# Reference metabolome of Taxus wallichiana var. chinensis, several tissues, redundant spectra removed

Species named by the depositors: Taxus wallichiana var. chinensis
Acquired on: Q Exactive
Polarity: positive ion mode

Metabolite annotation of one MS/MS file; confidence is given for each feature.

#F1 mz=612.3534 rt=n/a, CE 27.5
# +++ (over 30%)
107.0496 [C7H7O+],194.1177 [C11H16NO2+],612.3536 [C35H50NO8+ (precursor)]
# ++ (10 to 30%)
134.0964 [C9H12N+],149.0597 [C9H9O2+],552.3325 [C33H46NO6+ loss of C2H4O2]
# + (up to 10%)
79.0548 [C6H7+],91.0546,105.0707,119.0861,133.1015,157.1010,210.1119,281.1909
Annotation: Likely formula C35H49NO8 ([M+H]+, ion C35H50NO8+).
Structure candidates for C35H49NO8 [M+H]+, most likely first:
C=C1C(OC(=O)CC(c2ccccc2)N(C)C)CCC2(C)C(O)C(OC(C)=O)C3=C(C)C(OC(C)=O)CC(C(O)C12)C3(C)C: 0.30
C=C1C(OC(=O)CC(c2ccccc2)N(C)C)CCC2(C)C1CC1(O)CC(OC(C)=O)C(C)=C(C(O)C2OC(C)=O)C1(C)C: 0.08
other: 0.62

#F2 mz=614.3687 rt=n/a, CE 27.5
# +++ (over 30%)
91.0548 [C7H7+],107.0496 [C7H7O+],194.1176 [C11H16NO2+],210.1125 [C11H16NO3+]
# ++ (10 to 30%)
95.0861 [C7H11+],105.0704 [C8H9+],109.1014 [C8H13+],119.0856 [C9H11+],134.0963 [C9H12N+],145.1015 [C11H13+],149.0596 [C9H9O2+]
# + (up to 10%)
119.0492 [C8H7O+],121.1012 [C9H13+],157.1014 [C12H13+]
Annotation: Composition C35H52NO8+; not identified further.

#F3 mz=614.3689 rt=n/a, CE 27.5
# +++ (over 30%)
107.0496 [C7H7O+],194.1177 [C11H16NO2+],614.3696 [C35H52NO8+ (precursor)]
# ++ (10 to 30%)
91.0548 [C7H7+],149.0598 [C9H9O2+],210.1124 [C11H16NO3+]
# + (up to 10%)
79.0548 [C6H7+],105.0706 [C8H9+],119.0861 [C9H11+],133.1012 [C10H13+],157.1017 [C12H13+],169.1016 [C13H13+],197.1323 [C15H17+],361.2396
Annotation: Likely formula C35H51NO8 ([M+H]+, ion C35H52NO8+).

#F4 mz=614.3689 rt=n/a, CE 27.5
# +++ (over 30%)
107.0496 [C7H7O+],194.1176 [C11H16NO2+]
# ++ (10 to 30%)
149.0600 [C9H9O2+],614.3708 [C35H52NO8+ (precursor)]
# + (up to 10%)
79.0548 [C6H7+],91.0547,107.0859 [C8H11+],109.1016,119.0856 [C9H11+],121.1014,133.1010 [C10H13+],134.0965 [C9H12N+],209.1331,265.1944 [C20H25+]
Annotation: Composition C35H52NO8+; not identified further.

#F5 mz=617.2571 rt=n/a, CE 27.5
# +++ (over 30%)
557.2353 [C28H38NaO10+ loss of C2H4O2]
# ++ (10 to 30%)
497.2161
# + (up to 10%)
95.0497,105.0702,117.0700,133.0649,143.0858,163.1111 [C11H15O+],166.0889,267.1750,286.2120,437.1914,551.6787,613.2634
Annotation: Likely formula C30H42O12 ([M+Na]+, ion C30H42NaO12+).

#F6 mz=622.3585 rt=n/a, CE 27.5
# +++ (over 30%)
93.0704 [C7H9+],95.0495 [C6H7O+],107.0861 [C8H11+],119.0857 [C9H11+],133.1012 [C10H13+],135.0807 [C9H11O+],145.1015 [C11H13+],161.0964 [C11H13O+],265.1953 [C20H25+],283.2064 [C20H27O+],325.2163 [C22H29O2+],343.2248,459.2752 [C27H39O6+ loss of C6H13NO4]
# ++ (10 to 30%)
159.1170 [C12H15+]
Annotation: Likely formula C33H48O10 ([M+NH4]+, ion C33H52NO10+).

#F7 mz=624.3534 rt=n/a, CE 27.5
# +++ (over 30%)
107.0496 [C7H7O+],180.1018 [C10H14NO2+]
# ++ (10 to 30%)
120.0811 [C8H10N+],149.0596 [C9H9O2+],564.3325 [C34H46NO6+ loss of C2H4O2]
# + (up to 10%)
74.0608,79.0551 [C6H7+],105.0702 [C8H9+],119.0854,209.1327 [C16H17+],265.1954 [C20H25+],283.2049,522.3214 [C32H44NO5+ loss of C4H6O3],624.3585 [C36H50NO8+ (precursor)]
Annotation: Likely formula C36H49NO8 ([M+H]+, ion C36H50NO8+). Likely class: Prenol lipids.
Structure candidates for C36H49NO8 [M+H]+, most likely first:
C=C1C(OC(=O)CC(NC)c2ccccc2)CCC2(C)C1CC1CC(OC(C)=O)C(C)=C(C(OC(C)=O)C2OC(C)=O)C1(C)C (in silico): 0.11
other: 0.89

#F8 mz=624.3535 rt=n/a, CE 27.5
# +++ (over 30%)
107.0496 [C7H7O+],180.1020 [C10H14NO2+]
# ++ (10 to 30%)
120.0811 [C8H10N+],149.0598 [C9H9O2+],564.3323 [C34H46NO6+ loss of C2H4O2],624.3549 [C36H50NO8+ (precursor)]
# + (up to 10%)
74.0607 [C3H8NO+],79.0551 [C6H7+],105.0701 [C8H9+],133.1016 [C10H13+],157.1010,181.1012,265.1957 [C20H25+],522.3196
Annotation: Likely formula C36H49NO8 ([M+H]+, ion C36H50NO8+).
Structure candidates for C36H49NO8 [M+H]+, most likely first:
C=C1C(OC(=O)CC(NC)c2ccccc2)CCC2(C)C1CC1CC(OC(C)=O)C(C)=C(C(OC(C)=O)C2OC(C)=O)C1(C)C (in silico): 0.11
other: 0.89

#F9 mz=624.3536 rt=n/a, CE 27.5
# +++ (over 30%)
107.0495 [C7H7O+],180.1018 [C10H14NO2+]
# ++ (10 to 30%)
120.0810 [C8H10N+],149.0596 [C9H9O2+],564.3314 [C34H46NO6+ loss of C2H4O2]
# + (up to 10%)
74.0608,79.0548 [C6H7+],105.0704,107.0862,119.0858,195.1161,223.1479,265.1952 [C20H25+],624.3509 [C36H50NO8+ (precursor)]
Annotation: Likely formula C36H49NO8 ([M+H]+, ion C36H50NO8+). Likely class: Prenol lipids.
Structure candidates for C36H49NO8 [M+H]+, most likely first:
C=C1C(OC(=O)CC(NC)c2ccccc2)CCC2(C)C1CC1CC(OC(C)=O)C(C)=C(C(OC(C)=O)C2OC(C)=O)C1(C)C (in silico): 0.11
other: 0.89

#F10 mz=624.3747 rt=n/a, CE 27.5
# +++ (over 30%)
81.0342 [C5H5O+],93.0704 [C7H9+],133.1013 [C10H13+],135.0805 [C9H11O+],145.1013 [C11H13+],161.0961 [C11H13O+],265.1961 [C20H25+],283.2055 [C20H27O+],343.2265 [C22H31O3+]
# ++ (10 to 30%)
62.0609,95.0860 [C7H11+],107.0859 [C8H11+],119.0854 [C9H11+],163.1118 [C11H15O+]
Annotation: Composition C33H54NO10+; not identified further. Likely class: Prenol lipids.

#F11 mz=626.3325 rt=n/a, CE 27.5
# +++ (over 30%)
91.0548 [C7H7+],210.1125 [C11H16NO3+],626.3326 [C35H48NO9+ (precursor)]
# ++ (10 to 30%)
95.0859 [C7H11+],119.0493 [C8H7O+],123.0805 [C8H11O+],134.0967 [C9H12N+]
# + (up to 10%)
93.0704 [C7H9+],105.0704 [C8H9+],107.0495 [C7H7O+],107.0857 [C8H11+],119.0857 [C9H11+],145.1013 [C11H13+],271.1695 [C18H23O2+]
Annotation: Composition C35H48NO9+; not identified further.

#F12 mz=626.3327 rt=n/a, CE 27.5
# +++ (over 30%)
107.0495 [C7H7O+],194.1176 [C11H16NO2+]
# ++ (10 to 30%)
149.0596 [C9H9O2+],626.3325 [C35H48NO9+ (precursor)]
# + (up to 10%)
79.0549,134.0963,157.1009,236.1282,313.1786,317.0648,318.0692
Annotation: Composition C35H48NO9+; not identified further.

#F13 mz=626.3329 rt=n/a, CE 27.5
# +++ (over 30%)
107.0496 [C7H7O+],194.1176 [C11H16NO2+],626.3338 [C35H48NO9+ (precursor)]
# ++ (10 to 30%)
149.0598 [C9H9O2+]
# + (up to 10%)
79.0550 [C6H7+],91.0547,134.0962 [C9H12N+],157.1019,209.1322,236.1277,251.1433,313.1810,506.2922,566.3141
Annotation: Likely formula C35H47NO9 ([M+H]+, ion C35H48NO9+).

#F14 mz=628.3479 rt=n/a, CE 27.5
# +++ (over 30%)
91.0548 [C7H7+],210.1124 [C11H16NO3+],628.3481 [C35H50NO9+ (precursor)]
# ++ (10 to 30%)
119.0493 [C8H7O+],134.0964 [C9H12N+]
# + (up to 10%)
95.0859 [C7H11+],105.0703 [C8H9+],107.0860 [C8H11+],109.1015 [C8H13+],119.0856 [C9H11+],133.1012 [C10H13+],145.1011 [C11H13+],157.1014 [C12H13+],169.1017 [C13H13+]
Annotation: Composition C35H50NO9+; not identified further.

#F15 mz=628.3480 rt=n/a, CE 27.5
# +++ (over 30%)
107.0496 [C7H7O+],194.1176 [C11H16NO2+]
# ++ (10 to 30%)
149.0598 [C9H9O2+],628.3483 [C35H50NO9+ (precursor)]
# + (up to 10%)
79.0550 [C6H7+],105.0707,119.0857,121.1013,131.0857,134.0962,137.0960,149.0964,157.1016,236.1288
Annotation: Composition C35H50NO9+; not identified further.

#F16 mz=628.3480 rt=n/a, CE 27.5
# +++ (over 30%)
91.0547 [C7H7+],210.1123 [C11H16NO3+]
# ++ (10 to 30%)
107.0495 [C7H7O+],119.0494 [C8H7O+],134.0963 [C9H12N+],194.1190
# + (up to 10%)
95.0860 [C7H11+],105.0703 [C8H9+],119.0856 [C9H11+],123.0805 [C8H11O+],181.1012 [C14H13+],199.1114 [C14H15O+],209.1327 [C16H17+],227.1436 [C16H19O+]
Annotation: Composition C35H50NO9+; not identified further. Likely class: Prenol lipids.

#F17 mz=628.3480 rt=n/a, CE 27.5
# +++ (over 30%)
91.0547 [C7H7+],210.1123 [C11H16NO3+],628.3495 [C35H50NO9+ (precursor)]
# ++ (10 to 30%)
119.0490 [C8H7O+],119.0857 [C9H11+],134.0964 [C9H12N+],610.3388 [C35H48NO8+ loss of H2O]
# + (up to 10%)
105.0706 [C8H9+],107.0495 [C7H7O+],131.0854 [C10H11+],147.1167 [C11H15+],155.0857 [C12H11+],157.1012 [C12H13+],197.1325 [C15H17+]
Annotation: Composition C35H50NO9+; not identified further. Likely class: Prenol lipids.

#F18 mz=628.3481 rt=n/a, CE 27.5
# +++ (over 30%)
91.0548 [C7H7+],105.0339 [C7H5O+],134.0965 [C9H12N+],179.0854 [C14H11+],194.1090 [C15H14+•],209.1324 [C16H17+],210.1124 [C11H16NO3+]
# ++ (10 to 30%)
119.0493 [C8H7O+],167.0854 [C13H11+],181.1010 [C14H13+],193.1011 [C15H13+],237.1272 [C17H17O+],446.2323,506.2533
Annotation: Likely formula C35H49NO9 ([M+H]+, ion C35H50NO9+).
Structure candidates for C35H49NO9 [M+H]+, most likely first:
C=C1C(OC(=O)C(O)C(c2ccccc2)N(C)C)CCC2(C)C(O)C(OC(C)=O)C3=C(C)C(OC(C)=O)CC(C(O)C12)C3(C)C (in silico): 0.05
C=C1C(OC(=O)C(O)C(c2ccccc2)N(C)C)CC(O)C2(C)C1CC1CC(OC(C)=O)C(C)=C(C(OC(C)=O)C2O)C1(C)C: 0.05
other: 0.90

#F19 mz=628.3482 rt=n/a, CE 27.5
# +++ (over 30%)
91.0548 [C7H7+],210.1124 [C11H16NO3+],628.3480 [C35H50NO9+ (precursor)]
# ++ (10 to 30%)
105.0704 [C8H9+],119.0494 [C8H7O+],119.0859 [C9H11+],134.0966 [C9H12N+]
# + (up to 10%)
95.0854 [C7H11+],107.0859 [C8H11+],133.1012 [C10H13+],145.1008 [C11H13+],157.1008 [C12H13+],197.1323 [C15H17+],253.1956 [C19H25+]
Annotation: Composition C35H50NO9+; not identified further.

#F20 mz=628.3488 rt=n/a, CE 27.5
# +++ (over 30%)
91.0548 [C7H7+],134.0965 [C9H12N+],209.1326 [C16H17+],210.1125 [C11H16NO3+],628.3480 [C35H50NO9+ (precursor)]
# ++ (10 to 30%)
105.0340 [C7H5O+],119.0495 [C8H7O+],167.0856 [C13H11+],179.0852 [C14H11+],180.0937 [C14H12+•],181.1013 [C14H13+],194.1091 [C15H14+•],237.1270 [C17H17O+],446.2336
Annotation: Likely formula C35H49NO9 ([M+H]+, ion C35H50NO9+).
Structure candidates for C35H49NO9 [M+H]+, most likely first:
C=C1C(OC(=O)C(O)C(c2ccccc2)N(C)C)CCC2(C)C(O)C(OC(C)=O)C3=C(C)C(OC(C)=O)CC(C(O)C12)C3(C)C (in silico): 0.05
C=C1C(OC(=O)C(O)C(c2ccccc2)N(C)C)CC(O)C2(C)C1CC1CC(OC(C)=O)C(C)=C(C(OC(C)=O)C2O)C1(C)C: 0.05
other: 0.90
